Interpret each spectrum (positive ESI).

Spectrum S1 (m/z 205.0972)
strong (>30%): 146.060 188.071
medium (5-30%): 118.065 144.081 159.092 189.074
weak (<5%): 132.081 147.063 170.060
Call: Level 2: Tryptophan | C11H12N2O2 | [M+H]+ | C(=O)(O)C(N)Cc1c[nH]c2ccccc12 The isomer O=C(O)CNCc1c[nH]c2ccccc12 fits about as well. Class: Indoles and derivatives. Retention time: 0.9 min.
Fragment ions: 188.071 = C11H10NO2+ loss of NH3 | 170.060 = C11H8NO+ loss of H2O + NH3 | 159.092 = C10H11N2+ loss of CH2O2 | 146.060 = C9H8NO+ loss of C2H5NO | 144.081 = C10H10N+ loss of CH3NO2 | 132.081 = C9H10N+ loss of C2H3NO2 | 118.065 = C8H8N+ loss of C3H5NO2

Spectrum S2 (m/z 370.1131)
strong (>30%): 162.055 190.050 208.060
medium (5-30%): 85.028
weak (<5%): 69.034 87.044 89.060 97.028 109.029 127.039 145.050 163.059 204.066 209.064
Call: C16H20NO9+; most likely C16H19NO9 as [M+H]+. No structure assigned. Class: Indoles and derivatives. Retention time: 1.2 min.
Fragment ions: 208.060 = C10H10NO4+ loss of C6H10O5 | 204.066 = C11H10NO3+ loss of C5H10O6 | 190.050 = C10H8NO3+ loss of C6H12O6 | 162.055 = C9H8NO2+ | 127.039 = C6H7O3+ | 97.028 = C5H5O2+ | 85.028 = C4H5O2+
Chance of each structure for C16H19NO9 [M+H]+: 15% 7-hydroxy-2-oxindole-3-acetic acid beta-glucoside, O=C(O)CC1C(=O)Nc2c(OC3OC(CO)C(O)C(O)C3O)cccc21 | 85% other

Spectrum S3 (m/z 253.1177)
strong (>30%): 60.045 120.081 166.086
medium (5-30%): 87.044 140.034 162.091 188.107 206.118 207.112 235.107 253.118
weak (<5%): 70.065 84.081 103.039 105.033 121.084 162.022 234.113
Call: Level 3: C12H16N2O4 | [M+H]+ | Ser-phe or isomer | NC(CO)C(=O)NC(Cc1ccccc1)C(=O)O. Belongs to Organic acids and derivatives / Carboxylic acids and derivatives. Retention time: 0.8 min.
Fragment ions: 253.118 = C12H17N2O4+ precursor | 235.107 = C12H15N2O3+ loss of H2O | 207.112 = C11H15N2O2+ loss of CH2O2 | 166.086 = C9H12NO2+ loss of C3H5NO2 | 162.091 = C10H12NO+ loss of C2H5NO3 | 120.081 = C8H10N+ loss of C4H7NO4 | 84.081 = C5H10N+ loss of C7H7NO4 | 70.065 = C4H8N+ loss of C8H9NO4 | 60.045 = C2H6NO+ loss of C10H11NO3

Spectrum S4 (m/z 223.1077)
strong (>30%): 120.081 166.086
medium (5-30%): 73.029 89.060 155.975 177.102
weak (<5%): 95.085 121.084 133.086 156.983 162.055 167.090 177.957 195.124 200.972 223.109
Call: [M+H]+ of C11H14N2O3. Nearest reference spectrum Glycyl-L-phenylalanine, NCC(=O)NC(Cc1ccccc1)C(=O)O; the fit is partial, so an isomer is as likely. Compound class: Carboxylic acids and derivatives. Retention time: 0.8 min.
Fragment ions: 223.109 = C11H15N2O3+ precursor | 177.102 = C10H13N2O+ loss of CH2O2 | 166.086 = C9H12NO2+ loss of C2H3NO | 120.081 = C8H10N+ loss of C3H5NO3

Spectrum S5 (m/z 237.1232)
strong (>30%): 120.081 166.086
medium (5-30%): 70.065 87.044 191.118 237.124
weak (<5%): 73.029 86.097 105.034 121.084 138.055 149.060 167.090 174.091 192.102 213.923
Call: C12H17N2O3+; most likely C12H16N2O3 as [M+H]+. No structure assigned. Class: Carboxylic acids and derivatives. Retention time: 1.0 min.
Fragment ions: 237.124 = C12H17N2O3+ precursor | 191.118 = C11H15N2O+ loss of CH2O2 | 166.086 = C9H12NO2+ loss of C3H5NO | 120.081 = C8H10N+ loss of C4H7NO3 | 87.044 = C4H7O2+ loss of C8H10N2O | 70.065 = C4H8N+ loss of C8H9NO3
Chance of each structure for C12H16N2O3 [M+H]+: 30% Ala-phe, CC(N)C(=O)NC(Cc1ccccc1)C(=O)O | 70% other

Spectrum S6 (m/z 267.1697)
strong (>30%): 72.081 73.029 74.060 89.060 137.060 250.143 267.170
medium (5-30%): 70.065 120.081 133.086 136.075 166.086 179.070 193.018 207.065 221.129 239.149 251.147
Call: Composition C14H23N2O3+; not identified further. Retention time: 0.9 min.
Fragment ions: 267.170 = C14H23N2O3+ precursor | 250.143 = C14H20NO3+ loss of NH3 | 221.129 = C12H17N2O2+ loss of C2H6O | 179.070 = C10H11O3+ loss of C4H12N2 | 166.086 = C9H12NO2+ loss of C5H11NO | 137.060 = C8H9O2+ loss of C6H14N2O | 136.075 = C8H10NO+ loss of C6H13NO2 | 120.081 = C8H10N+ loss of C6H13NO3 | 74.060 = C3H8NO+ loss of C11H15NO2 | 73.029 = C3H5O2+ loss of C11H18N2O | 72.081 = C4H10N+ loss of C10H13NO3 | 70.065 = C4H8N+ loss of C10H15NO3

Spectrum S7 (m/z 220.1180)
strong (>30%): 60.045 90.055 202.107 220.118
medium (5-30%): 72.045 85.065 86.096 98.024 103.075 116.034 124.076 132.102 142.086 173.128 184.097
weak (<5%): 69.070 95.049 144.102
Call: Level 3: C9H17NO5 | [M+H]+ | pantothenic acid or isomer | CC(C)(CO)C(O)C(=O)NCCC(=O)O. Belongs to Organooxygen compounds. Retention time: 0.5 min.
Fragment ions: 220.118 = C9H18NO5+ precursor | 202.107 = C9H16NO4+ loss of H2O | 184.097 = C9H14NO3+ loss of 2 H2O | 142.086 = C7H12NO2+ loss of C2H6O3 | 124.076 = C7H10NO+ loss of C2H8O4 | 116.034 = C4H6NO3+ loss of C5H12O2 | 103.075 = C5H11O2+ loss of C4H7NO3 | 98.024 = C4H4NO2+ loss of C5H14O3 | 95.049 = C6H7O+ loss of C3H11NO4 | 90.055 = C3H8NO2+ loss of C6H10O3 | 86.096 = C5H12N+ loss of C4H6O5 | 85.065 = C5H9O+ loss of C4H9NO4 | 72.045 = C3H6NO+ loss of C6H12O4 | 69.070 = C5H9+ loss of C4H9NO5

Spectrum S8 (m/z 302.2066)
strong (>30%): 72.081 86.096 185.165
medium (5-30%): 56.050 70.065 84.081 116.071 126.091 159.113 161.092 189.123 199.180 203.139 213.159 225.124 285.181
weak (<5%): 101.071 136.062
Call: C14H28N3O4+; most likely C14H27N3O4 as [M+H]+. No structure assigned. Retention time: 0.9 min.
Fragment ions: 285.181 = C14H25N2O4+ loss of NH3 | 225.124 = C11H17N2O3+ loss of C3H11NO | 213.159 = C11H21N2O2+ loss of C3H7NO2 | 203.139 = C9H19N2O3+ loss of C5H9NO | 199.180 = C11H23N2O+ loss of C3H5NO3 | 189.123 = C8H17N2O3+ loss of C6H11NO | 185.165 = C10H21N2O+ loss of C4H7NO3 | 161.092 = C6H13N2O3+ loss of C8H15NO | 159.113 = C7H15N2O2+ loss of C7H13NO2 | 126.091 = C7H12NO+ loss of C7H16N2O3 | 116.071 = C5H10NO2+ loss of C9H18N2O2 | 101.071 = C4H9N2O+ | 86.096 = C5H12N+ | 84.081 = C5H10N+ | 72.081 = C4H10N+ | 70.065 = C4H8N+ | 56.050 = C3H6N+
Chance of each structure for C14H27N3O4 [M+H]+: 23% Ile-Val-Ala, CCC(C)C(N)C(=O)NC(C(=O)NC(C)C(=O)O)C(C)C | 4% Val-Ile-Ala, CCC(C)C(NC(=O)C(N)C(C)C)C(=O)NC(C)C(=O)O | 3% Leu-Val-Ala, CC(C)CC(N)C(=O)NC(C(=O)NC(C)C(=O)O)C(C)C | 70% other

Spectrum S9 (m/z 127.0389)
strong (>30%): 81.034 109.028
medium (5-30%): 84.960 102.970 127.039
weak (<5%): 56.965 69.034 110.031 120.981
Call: Composition C6H7O3+; not identified further. Retention time: 1.1 min.
Fragment ions: 127.039 = C6H7O3+ precursor | 109.028 = C6H5O2+ loss of H2O | 81.034 = C5H5O+ loss of CH2O2

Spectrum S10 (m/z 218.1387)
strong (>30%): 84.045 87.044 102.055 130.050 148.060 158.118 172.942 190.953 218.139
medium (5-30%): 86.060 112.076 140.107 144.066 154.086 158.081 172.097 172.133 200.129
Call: Composition C10H20NO4+; not identified further. Class: Carboxylic acids and derivatives. Retention time: 0.7 min.
Fragment ions: 218.139 = C10H20NO4+ precursor | 200.129 = C10H18NO3+ loss of H2O | 172.133 = C9H18NO2+ loss of CH2O2 | 172.097 = C8H14NO3+ loss of C2H6O | 158.118 = C8H16NO2+ loss of C2H4O2 | 158.081 = C7H12NO3+ loss of C3H8O | 154.086 = C8H12NO2+ loss of C2H8O2 | 148.060 = C5H10NO4+ loss of C5H10 | 144.066 = C6H10NO3+ loss of C4H10O | 140.107 = C8H14NO+ loss of C2H6O3 | 130.050 = C5H8NO3+ loss of C5H12O | 112.076 = C6H10NO+ loss of C4H10O3 | 102.055 = C4H8NO2+ loss of C6H12O2 | 87.044 = C4H7O2+ loss of C6H13NO2 | 86.060 = C4H8NO+ loss of C6H12O3 | 84.045 = C4H6NO+ loss of C6H14O3

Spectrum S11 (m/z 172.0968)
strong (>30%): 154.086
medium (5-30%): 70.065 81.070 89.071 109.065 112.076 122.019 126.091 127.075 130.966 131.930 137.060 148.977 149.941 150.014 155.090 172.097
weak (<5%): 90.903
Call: Composition C8H14NO3+; not identified further. Retention time: 1.0 min.
Fragment ions: 172.097 = C8H14NO3+ precursor | 154.086 = C8H12NO2+ loss of H2O | 137.060 = C8H9O2+ loss of H2O + NH3 | 127.075 = C7H11O2+ loss of CH3NO | 126.091 = C7H12NO+ loss of CH2O2 | 112.076 = C6H10NO+ loss of C2H4O2 | 109.065 = C7H9O+ loss of CH5NO2 | 81.070 = C6H9+ loss of C2H5NO3 | 70.065 = C4H8N+ loss of C4H6O3

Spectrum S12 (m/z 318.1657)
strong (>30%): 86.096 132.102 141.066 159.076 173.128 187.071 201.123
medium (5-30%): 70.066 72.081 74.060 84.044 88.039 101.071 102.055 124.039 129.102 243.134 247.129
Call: C13H24N3O6+; most likely C13H23N3O6 as [M+H]+. No structure assigned. Retention time: 0.8 min.
Fragment ions: 247.129 = C10H19N2O5+ loss of C3H5NO | 243.134 = C11H19N2O4+ loss of C2H5NO2 | 201.123 = C9H17N2O3+ loss of C4H7NO3 | 187.071 = C7H11N2O4+ loss of C6H13NO2 | 173.128 = C8H17N2O2+ loss of C5H7NO4 | 159.076 = C6H11N2O3+ loss of C7H13NO3 | 141.066 = C6H9N2O2+ loss of C7H15NO4 | 132.102 = C6H14NO2+ loss of C7H10N2O4 | 129.102 = C6H13N2O+ loss of C7H11NO5 | 124.039 = C6H6NO2+ loss of C7H18N2O4 | 102.055 = C4H8NO2+ | 101.071 = C4H9N2O+ | 88.039 = C3H6NO2+ | 86.096 = C5H12N+ | 84.044 = C4H6NO+ | 74.060 = C3H8NO+ | 72.081 = C4H10N+ | 70.066 = C4H8N+

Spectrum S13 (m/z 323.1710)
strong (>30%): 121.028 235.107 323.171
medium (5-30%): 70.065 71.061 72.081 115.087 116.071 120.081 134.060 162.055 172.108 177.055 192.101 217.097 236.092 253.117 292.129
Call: C15H23N4O4+; most likely C15H22N4O4 as [M+H]+. No structure assigned. Retention time: 0.8 min.
Fragment ions: 323.171 = C15H23N4O4+ precursor | 292.129 = C14H18N3O4+ loss of CH5N | 253.117 = C12H17N2O4+ loss of C3H6N2 | 236.092 = C12H14NO4+ loss of C3H9N3 | 235.107 = C12H15N2O3+ loss of C3H8N2O | 217.097 = C12H13N2O2+ loss of C3H10N2O2 | 192.101 = C11H14NO2+ loss of C4H9N3O2 | 177.055 = C10H9O3+ loss of C5H14N4O | 172.108 = C7H14N3O2+ loss of C8H9NO2 | 162.055 = C9H8NO2+ loss of C6H15N3O2 | 134.060 = C8H8NO+ loss of C7H15N3O3 | 121.028 = C7H5O2+ | 120.081 = C8H10N+ | 116.071 = C5H10NO2+ | 115.087 = C5H11N2O+ | 72.081 = C4H10N+ | 71.061 = C3H7N2+ | 70.065 = C4H8N+

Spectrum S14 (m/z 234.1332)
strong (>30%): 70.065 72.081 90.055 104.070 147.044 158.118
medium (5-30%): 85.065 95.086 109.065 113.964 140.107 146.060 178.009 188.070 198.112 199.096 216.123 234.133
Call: C10H20NO5+; most likely C10H19NO5 as [M+H]+. No structure assigned. Retention time: 1.2 min.
Fragment ions: 234.133 = C10H20NO5+ precursor | 216.123 = C10H18NO4+ loss of H2O | 199.096 = C10H15O4+ loss of H2O + NH3 | 198.112 = C10H16NO3+ loss of 2 H2O | 158.118 = C8H16NO2+ loss of C2H4O3 | 146.060 = C9H8NO+ loss of CH12O4 | 140.107 = C8H14NO+ loss of C2H6O4 | 109.065 = C7H9O+ loss of C3H11NO4 | 104.070 = C4H10NO2+ loss of C6H10O3 | 95.086 = C7H11+ loss of C3H9NO5 | 90.055 = C3H8NO2+ loss of C7H12O3 | 85.065 = C5H9O+ loss of C5H11NO4 | 72.081 = C4H10N+ loss of C6H10O5 | 70.065 = C4H8N+ loss of C6H12O5
Chance of each structure for C10H19NO5 [M+H]+: 20% Hopantenic acid, CC(C)(CO)C(O)C(=O)NCCCC(=O)O | 11% CC(O)C(C)(C)C(O)C(=O)NCCC(=O)O | 69% other

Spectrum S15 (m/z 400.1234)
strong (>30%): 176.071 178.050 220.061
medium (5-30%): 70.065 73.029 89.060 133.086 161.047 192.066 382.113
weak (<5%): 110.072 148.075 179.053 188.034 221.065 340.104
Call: Ion formula probably C17H22NO10+. Retention time: 1.2 min.
Fragment ions: 382.113 = C17H20NO9+ loss of H2O | 220.061 = C11H10NO4+ loss of C6H12O6 | 192.066 = C10H10NO3+ | 188.034 = C10H6NO3+ | 178.050 = C9H8NO3+ | 176.071 = C10H10NO2+ | 161.047 = C9H7NO2+• | 133.086 = C6H13O3+ | 89.060 = C4H9O2+ | 73.029 = C3H5O2+ | 70.065 = C4H8N+

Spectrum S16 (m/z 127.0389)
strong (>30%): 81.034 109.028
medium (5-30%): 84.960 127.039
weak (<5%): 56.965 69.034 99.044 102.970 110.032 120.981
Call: Composition C6H7O3+; not identified further. Retention time: 0.8 min.
Fragment ions: 127.039 = C6H7O3+ precursor | 109.028 = C6H5O2+ loss of H2O | 81.034 = C5H5O+ loss of CH2O2

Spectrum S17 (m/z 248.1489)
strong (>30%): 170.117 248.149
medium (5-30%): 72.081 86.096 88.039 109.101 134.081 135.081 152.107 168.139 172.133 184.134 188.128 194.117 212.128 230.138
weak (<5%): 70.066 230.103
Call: C11H22NO5+; most likely C11H21NO5 as [M+H]+. No structure assigned. Class: Carboxylic acids and derivatives. Retention time: 0.9 min.
Fragment ions: 248.149 = C11H22NO5+ precursor | 230.138 = C11H20NO4+ loss of H2O | 212.128 = C11H18NO3+ loss of 2 H2O | 194.117 = C11H16NO2+ loss of 3 H2O | 188.128 = C9H18NO3+ loss of C2H4O2 | 184.134 = C10H18NO2+ loss of CH2O2 + H2O | 172.133 = C9H18NO2+ loss of C2H4O3 | 170.117 = C9H16NO2+ loss of C2H6O3 | 168.139 = C10H18NO+ loss of CH4O4 | 152.107 = C9H14NO+ loss of C2H8O4 | 135.081 = C9H11O+ loss of C2H11NO4 | 134.081 = C5H12NO3+ loss of C6H10O2 | 109.101 = C8H13+ loss of C3H9NO5 | 88.039 = C3H6NO2+ loss of C8H16O3 | 86.096 = C5H12N+ loss of C6H10O5 | 72.081 = C4H10N+ loss of C7H12O5 | 70.066 = C4H8N+ loss of C7H14O5

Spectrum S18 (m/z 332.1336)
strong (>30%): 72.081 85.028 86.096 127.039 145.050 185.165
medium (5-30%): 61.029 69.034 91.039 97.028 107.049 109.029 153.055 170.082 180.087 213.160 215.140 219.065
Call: Composition C14H22NO8+; not identified further. Retention time: 0.7 min.
Fragment ions: 219.065 = C12H11O4+ loss of C2H11NO4 | 180.087 = C6H14NO5+ loss of C8H8O3 | 170.082 = C8H12NO3+ loss of C6H10O5 | 153.055 = C8H9O3+ loss of C6H13NO5 | 145.050 = C6H9O4+ loss of C8H13NO4 | 127.039 = C6H7O3+ | 109.029 = C6H5O2+ | 107.049 = C7H7O+ | 97.028 = C5H5O2+ | 91.039 = C3H7O3+ | 85.028 = C4H5O2+ | 69.034 = C4H5O+ | 61.029 = C2H5O2+

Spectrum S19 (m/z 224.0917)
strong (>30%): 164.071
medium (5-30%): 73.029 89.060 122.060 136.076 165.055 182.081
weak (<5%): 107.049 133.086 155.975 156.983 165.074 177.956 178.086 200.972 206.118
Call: Composition C11H14NO4+; not identified further. Retention time: 1.2 min.
Fragment ions: 182.081 = C9H12NO3+ loss of C2H2O | 178.086 = C10H12NO2+ loss of CH2O2 | 165.055 = C9H9O3+ loss of C2H5NO | 164.071 = C9H10NO2+ loss of C2H4O2 | 136.076 = C8H10NO+ loss of C3H4O3 | 122.060 = C7H8NO+ loss of C4H6O3 | 89.060 = C4H9O2+ loss of C7H5NO2 | 73.029 = C3H5O2+ loss of C8H9NO2

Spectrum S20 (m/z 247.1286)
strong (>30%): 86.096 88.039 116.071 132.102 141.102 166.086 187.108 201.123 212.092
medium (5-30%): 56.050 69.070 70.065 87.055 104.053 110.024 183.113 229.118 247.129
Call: [M+H]+ of aspartylleucine (C10H18N2O5); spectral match. C(C(=O)O)C(N)C(=O)NC(CC(C)C)C(=O)O No standard was run, so an isomer is possible. Class: Organic acids and derivatives / Carboxylic acids and derivatives. Retention time: 0.6 min.
Fragment ions: 247.129 = C10H19N2O5+ precursor | 229.118 = C10H17N2O4+ loss of H2O | 212.092 = C10H14NO4+ loss of H2O + NH3 | 201.123 = C9H17N2O3+ loss of CH2O2 | 187.108 = C8H15N2O3+ loss of C2H4O2 | 183.113 = C9H15N2O2+ loss of CH2O2 + H2O | 166.086 = C9H12NO2+ loss of CH7NO3 | 141.102 = C7H13N2O+ loss of C3H6O4 | 132.102 = C6H14NO2+ loss of C4H5NO3 | 116.071 = C5H10NO2+ loss of C5H9NO3 | 110.024 = C5H4NO2+ loss of C5H15NO3 | 88.039 = C3H6NO2+ loss of C7H13NO3 | 87.055 = C3H7N2O+ loss of C7H12O4 | 86.096 = C5H12N+ loss of C5H7NO5 | 70.065 = C4H8N+ loss of C6H11NO5 | 69.070 = C5H9+ loss of C5H10N2O5 | 56.050 = C3H6N+ loss of C7H13NO5

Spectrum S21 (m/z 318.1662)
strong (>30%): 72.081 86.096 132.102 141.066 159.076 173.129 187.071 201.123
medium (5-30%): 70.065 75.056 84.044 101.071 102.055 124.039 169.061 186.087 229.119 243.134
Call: C13H24N3O6+; most likely C13H23N3O6 as [M+H]+. No structure assigned. Retention time: 0.7 min.
Fragment ions: 243.134 = C11H19N2O4+ loss of C2H5NO2 | 229.119 = C10H17N2O4+ loss of C3H7NO2 | 201.123 = C9H17N2O3+ loss of C4H7NO3 | 187.071 = C7H11N2O4+ loss of C6H13NO2 | 186.087 = C7H12N3O3+ loss of C6H12O3 | 173.129 = C8H17N2O2+ loss of C5H7NO4 | 169.061 = C7H9N2O3+ loss of C6H15NO3 | 159.076 = C6H11N2O3+ loss of C7H13NO3 | 141.066 = C6H9N2O2+ loss of C7H15NO4 | 132.102 = C6H14NO2+ loss of C7H10N2O4 | 124.039 = C6H6NO2+ loss of C7H18N2O4 | 102.055 = C4H8NO2+ | 101.071 = C4H9N2O+ | 86.096 = C5H12N+ | 84.044 = C4H6NO+ | 75.056 = C2H7N2O+ | 72.081 = C4H10N+ | 70.065 = C4H8N+

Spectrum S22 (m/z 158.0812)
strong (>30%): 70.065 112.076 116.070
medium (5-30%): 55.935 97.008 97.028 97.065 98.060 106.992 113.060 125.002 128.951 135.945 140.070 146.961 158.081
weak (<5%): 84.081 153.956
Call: Composition C7H12NO3+; not identified further. Retention time: 0.6 min.
Fragment ions: 158.081 = C7H12NO3+ precursor | 140.070 = C7H10NO2+ loss of H2O | 116.070 = C5H10NO2+ loss of C2H2O | 113.060 = C6H9O2+ loss of CH3NO | 112.076 = C6H10NO+ loss of CH2O2 | 98.060 = C5H8NO+ loss of C2H4O2 | 97.065 = C6H9O+ loss of CH3NO2 | 97.028 = C5H5O2+ loss of C2H7NO | 84.081 = C5H10N+ loss of C2H2O3 | 70.065 = C4H8N+ loss of C3H4O3

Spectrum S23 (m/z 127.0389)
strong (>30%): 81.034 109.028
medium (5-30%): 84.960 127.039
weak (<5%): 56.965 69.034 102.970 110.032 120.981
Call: Composition C6H7O3+; not identified further. Retention time: 0.6 min.
Fragment ions: 127.039 = C6H7O3+ precursor | 109.028 = C6H5O2+ loss of H2O | 81.034 = C5H5O+ loss of CH2O2

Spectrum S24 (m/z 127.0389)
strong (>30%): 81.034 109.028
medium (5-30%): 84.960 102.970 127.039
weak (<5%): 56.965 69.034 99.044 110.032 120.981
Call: Composition C6H7O3+; not identified further. Retention time: 1.0 min.
Fragment ions: 127.039 = C6H7O3+ precursor | 109.028 = C6H5O2+ loss of H2O | 81.034 = C5H5O+ loss of CH2O2

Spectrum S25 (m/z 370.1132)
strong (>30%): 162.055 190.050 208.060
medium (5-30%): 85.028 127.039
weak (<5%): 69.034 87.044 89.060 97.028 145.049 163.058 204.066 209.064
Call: C16H20NO9+; most likely C16H19NO9 as [M+H]+. No structure assigned. Class: Indoles and derivatives. Retention time: 1.0 min.
Fragment ions: 208.060 = C10H10NO4+ loss of C6H10O5 | 190.050 = C10H8NO3+ loss of C6H12O6 | 162.055 = C9H8NO2+ | 127.039 = C6H7O3+ | 97.028 = C5H5O2+ | 85.028 = C4H5O2+
Chance of each structure for C16H19NO9 [M+H]+: 15% 7-hydroxy-2-oxindole-3-acetic acid beta-glucoside, O=C(O)CC1C(=O)Nc2c(OC3OC(CO)C(O)C(O)C3O)cccc21 | 85% other

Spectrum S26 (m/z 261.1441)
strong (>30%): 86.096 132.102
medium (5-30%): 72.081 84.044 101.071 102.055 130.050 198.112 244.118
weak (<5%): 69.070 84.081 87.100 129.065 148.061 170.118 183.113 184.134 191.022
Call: C11H20N2O5, [M+H]+: gamma-Glutamylleucine or an isomer (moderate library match). O=C(CCC(N)C(=O)O)NC(CC(C)C)C(=O)O. (Organic acids and derivatives / Carboxylic acids and derivatives). Retention time: 0.8 min.
Fragment ions: 244.118 = C11H18NO5+ loss of NH3 | 198.112 = C10H16NO3+ loss of CH5NO2 | 170.118 = C9H16NO2+ loss of C2H5NO3 | 132.102 = C6H14NO2+ loss of C5H7NO3 | 130.050 = C5H8NO3+ loss of C6H13NO2 | 102.055 = C4H8NO2+ loss of C7H13NO3 | 86.096 = C5H12N+ loss of C6H9NO5 | 84.044 = C4H6NO+ loss of C7H15NO4

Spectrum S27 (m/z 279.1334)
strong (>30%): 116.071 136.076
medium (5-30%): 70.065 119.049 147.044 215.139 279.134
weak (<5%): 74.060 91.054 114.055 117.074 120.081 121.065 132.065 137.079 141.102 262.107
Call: C14H18N2O4, seen as [M+H]+. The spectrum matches tyrosyl-proline, NC(Cc1ccc(O)cc1)C(=O)N1CCCC1C(=O)O (MSI level 2). Compound class: Organic acids and derivatives > Carboxylic acids and derivatives. Retention time: 0.7 min.
Fragment ions: 279.134 = C14H19N2O4+ precursor | 262.107 = C14H16NO4+ loss of NH3 | 147.044 = C9H7O2+ loss of C5H12N2O2 | 136.076 = C8H10NO+ tyrosine immonium | 121.065 = C8H9O+ loss of C6H10N2O3 | 120.081 = C8H10N+ phenylalanine immonium | 119.049 = C8H7O+ loss of C6H12N2O3 | 116.071 = C5H10NO2+ (*N1CCCC1C(=O)O) | 114.055 = C5H8NO2+ (*N1CCCC1C(=O)O) | 91.054 = C7H7+ benzyl/tropylium | 70.065 = C4H8N+ pyrrolinium (proline/pyrrolidine immonium)

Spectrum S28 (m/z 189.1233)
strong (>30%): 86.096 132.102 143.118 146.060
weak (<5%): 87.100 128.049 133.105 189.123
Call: C8H17N2O3+; most likely C8H16N2O3 as [M+H]+. No structure assigned. Class: Carboxylic acids and derivatives. Retention time: 0.6 min.
Fragment ions: 189.123 = C8H17N2O3+ precursor | 143.118 = C7H15N2O+ loss of CH2O2 | 132.102 = C6H14NO2+ loss of C2H3NO | 86.096 = C5H12N+ loss of C3H5NO3
Chance of each structure for C8H16N2O3 [M+H]+: 15% Gly-Ile, CCC(C)C(NC(=O)CN)C(=O)O | 12% Gly-Leu, CC(C)CC(NC(=O)CN)C(=O)O | 73% other

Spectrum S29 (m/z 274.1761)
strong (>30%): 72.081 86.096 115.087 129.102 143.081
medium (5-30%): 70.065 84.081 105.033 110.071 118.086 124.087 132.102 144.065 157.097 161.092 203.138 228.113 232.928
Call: C12H24N3O4+; most likely C12H23N3O4 as [M+H]+. No structure assigned. Retention time: 0.8 min.
Fragment ions: 203.138 = C9H19N2O3+ loss of C3H5NO | 161.092 = C6H13N2O3+ loss of C6H11NO | 157.097 = C7H13N2O2+ loss of C5H11NO2 | 144.065 = C6H10NO3+ loss of C6H14N2O | 143.081 = C6H11N2O2+ loss of C6H13NO2 | 132.102 = C6H14NO2+ loss of C6H10N2O2 | 129.102 = C6H13N2O+ loss of C6H11NO3 | 124.087 = C6H10N3+ loss of C6H14O4 | 118.086 = C5H12NO2+ loss of C7H12N2O2 | 115.087 = C5H11N2O+ loss of C7H13NO3 | 110.071 = C5H8N3+ loss of C7H16O4 | 105.033 = C7H5O+ loss of C5H19N3O3 | 86.096 = C5H12N+ loss of C7H12N2O4 | 84.081 = C5H10N+ loss of C7H14N2O4 | 72.081 = C4H10N+ | 70.065 = C4H8N+
Chance of each structure for C12H23N3O4 [M+H]+: 6% Gly-Val-Val, CC(C)C(NC(=O)C(NC(=O)CN)C(C)C)C(=O)O | 4% Ala-Ala-Ile, CCC(C)C(NC(=O)C(C)NC(=O)C(C)N)C(=O)O | 90% other

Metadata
Source given for the study: environmental samples
Instrument: Q Exactive
Preparation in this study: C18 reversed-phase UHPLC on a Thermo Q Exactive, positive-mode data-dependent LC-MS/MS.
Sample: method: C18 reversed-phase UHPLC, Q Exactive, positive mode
Study: EMP 500 Metabolomics
MassIVE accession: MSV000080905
